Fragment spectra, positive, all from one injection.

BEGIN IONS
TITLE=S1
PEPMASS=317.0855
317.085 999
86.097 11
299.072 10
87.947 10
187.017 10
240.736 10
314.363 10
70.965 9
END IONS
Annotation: Unassigned. Eluted at 6.6 min. Collision energy 30.

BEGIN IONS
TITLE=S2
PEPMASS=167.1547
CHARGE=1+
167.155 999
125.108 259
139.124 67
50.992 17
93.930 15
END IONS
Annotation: Ion formula C10H19N2+; adduct and structure open. Eluted at 6.6 min. Collision energy 30.
Peak formulas, by exact mass: 167.155 C10H19N2+ precursor; 139.124 C8H15N2+ (C2H4 lost); 125.108 C7H13N2+ (C3H6 lost)

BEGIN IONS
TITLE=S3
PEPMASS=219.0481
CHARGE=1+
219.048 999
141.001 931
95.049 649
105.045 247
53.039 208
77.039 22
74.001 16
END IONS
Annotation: C12H11O2S+; most likely C12H10O2S as [M+H]+. No structure assigned. Likely class: Benzene and substituted derivatives. Eluted at 6.6 min. Collision energy 30.
Ranked candidates for C12H10O2S [M+H]+: Diphenylsulfone, O=S(=O)(c1ccccc1)c1ccccc1 0.45; none of these 0.55
Peak formulas, by exact mass: 219.048 C12H11O2S+ precursor; 141.001 C6H5O2S+ (C6H6 lost); 95.049 C6H7O+; 53.039 C4H5+

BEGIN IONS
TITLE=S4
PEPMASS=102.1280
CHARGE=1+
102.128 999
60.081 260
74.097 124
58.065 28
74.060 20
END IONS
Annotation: Ion formula C6H16N+; adduct and structure open. Eluted at 6.6 min. Collision energy 30.
Peak formulas, by exact mass: 102.128 C6H16N+ precursor; 74.097 C4H12N+ (C2H4 lost); 60.081 C3H10N+ (C3H6 lost); 58.065 C3H8N+ (C3H8 lost)

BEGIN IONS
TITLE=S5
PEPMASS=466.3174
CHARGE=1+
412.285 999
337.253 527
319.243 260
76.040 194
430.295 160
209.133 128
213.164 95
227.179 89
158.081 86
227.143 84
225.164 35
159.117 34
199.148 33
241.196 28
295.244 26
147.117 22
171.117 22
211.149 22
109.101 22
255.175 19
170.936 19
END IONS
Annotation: Putatively glycocholic acid (C26H43NO6, [M+H]+): CC(CCC(=O)NCC(=O)O)C1CCC2C3C(O)CC4CC(O)CCC4(C)C3CC(O)C12C. Eluted at 6.6 min. Collision energy 30.
Peak formulas, by exact mass: 430.295 C26H40NO4+ (2 H2O lost); 412.285 C26H38NO3+ (3 H2O lost); 337.253 C24H33O+; 319.243 C24H31+; 241.196 C18H25+; 227.179 C17H23+; 227.143 C16H19O+; 213.164 C16H21+; 209.133 C16H17+; 199.148 C15H19+; 159.117 C12H15+; 158.081 C7H12NO3+ (piece *C(C)CCC(=O)NCC(=O)O); 76.040 C2H6NO2+

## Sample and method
Source: Homo sapiens
Instrument: Thermo Q Exactive Plus Orbitrap
Method: HILIC, positive mode
Time: time point 5
Material: jejunum lumen supernatant
Sample: factor: Time point 5
Title: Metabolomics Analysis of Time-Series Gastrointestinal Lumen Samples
